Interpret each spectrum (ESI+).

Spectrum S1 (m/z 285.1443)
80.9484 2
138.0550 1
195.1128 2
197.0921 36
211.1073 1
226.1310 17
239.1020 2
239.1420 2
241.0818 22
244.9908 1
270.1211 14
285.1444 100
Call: [M+H]+ of C13H20N2O5: Palythene, CC=CNC1=C(OC)C(=NCC(=O)O)CC(O)(CO)C1. Class: Carboxylic acids and derivatives. Confidence 0.98. Elutes at 1.4 min.
Annotated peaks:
195.1128 = C10H15N2O2+ loss of C3H6O3
197.0921 = C9H13N2O3+ loss of C4H8O2
226.1310 = C11H18N2O3+•
241.0818 = C10H13N2O5+ loss of C3H8
270.1211 = C12H18N2O5+•
285.1444 = C13H21N2O5+ (precursor)
Ranked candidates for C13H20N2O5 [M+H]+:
Palythene, CC=CNC1=C(OC)C(=NCC(=O)O)CC(O)(CO)C1 (0.98)
none of these (0.02)

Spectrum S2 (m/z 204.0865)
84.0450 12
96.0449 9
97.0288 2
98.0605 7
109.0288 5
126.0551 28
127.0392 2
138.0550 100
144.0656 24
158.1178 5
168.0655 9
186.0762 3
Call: The ion is C8H14NO5+. Confidence 1.00. Elutes at 1.5 min.
Annotated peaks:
84.0450 = C4H6NO+
96.0449 = C5H6NO+
98.0605 = C5H8NO+
109.0288 = C6H5O2+ loss of C2H9NO3
126.0551 = C6H8NO2+ loss of C2H6O3
138.0550 = C7H8NO2+ loss of CH6O3
144.0656 = C6H10NO3+ loss of C2H4O2
168.0655 = C8H10NO3+ loss of 2 H2O

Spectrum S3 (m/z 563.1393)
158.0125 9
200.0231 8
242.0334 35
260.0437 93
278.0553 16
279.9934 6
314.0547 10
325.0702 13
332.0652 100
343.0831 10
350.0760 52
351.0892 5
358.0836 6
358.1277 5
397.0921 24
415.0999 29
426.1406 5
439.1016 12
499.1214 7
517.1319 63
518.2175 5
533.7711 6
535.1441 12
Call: No annotation. Elutes at 1.5 min.

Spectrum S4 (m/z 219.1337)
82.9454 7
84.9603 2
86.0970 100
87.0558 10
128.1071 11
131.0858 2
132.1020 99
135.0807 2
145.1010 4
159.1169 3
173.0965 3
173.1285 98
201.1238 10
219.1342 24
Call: [M+H]+ of C9H18N2O4. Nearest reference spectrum Serylleucine, OC(=O)C(CC(C)C)NC(=O)C(N)CO; the fit is partial, so an isomer is as likely. Elutes at 1.5 min.
Annotated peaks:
86.0970 = C5H12N+
87.0558 = C3H7N2O+
132.1020 = C6H14NO2+ loss of C3H5NO2
173.1285 = C8H17N2O2+ loss of CH2O2
201.1238 = C9H17N2O3+ loss of H2O
219.1342 = C9H19N2O4+ (precursor)

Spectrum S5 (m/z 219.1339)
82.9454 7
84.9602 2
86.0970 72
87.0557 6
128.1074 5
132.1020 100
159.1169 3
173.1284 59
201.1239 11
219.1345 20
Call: [M+H]+ of C9H18N2O4. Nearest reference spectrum Serylleucine, CC(C)CC(NC(=O)C(N)CO)C(=O)O; the fit is partial, so an isomer is as likely. Elutes at 1.8 min.
Annotated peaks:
86.0970 = C5H12N+
87.0557 = C3H7N2O+
132.1020 = C6H14NO2+ loss of C3H5NO2
173.1284 = C8H17N2O2+ loss of CH2O2
201.1239 = C9H17N2O3+ loss of H2O
219.1345 = C9H19N2O4+ (precursor)

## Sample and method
Source given for the study: environmental samples
MS platform: Q Exactive
Study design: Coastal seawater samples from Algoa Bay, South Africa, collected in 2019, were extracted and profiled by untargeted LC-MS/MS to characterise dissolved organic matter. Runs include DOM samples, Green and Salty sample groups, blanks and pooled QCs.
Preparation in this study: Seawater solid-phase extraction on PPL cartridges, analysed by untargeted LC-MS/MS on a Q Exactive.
Material: coastal sea water DOM
Extract: PPL solid-phase extraction
Dataset: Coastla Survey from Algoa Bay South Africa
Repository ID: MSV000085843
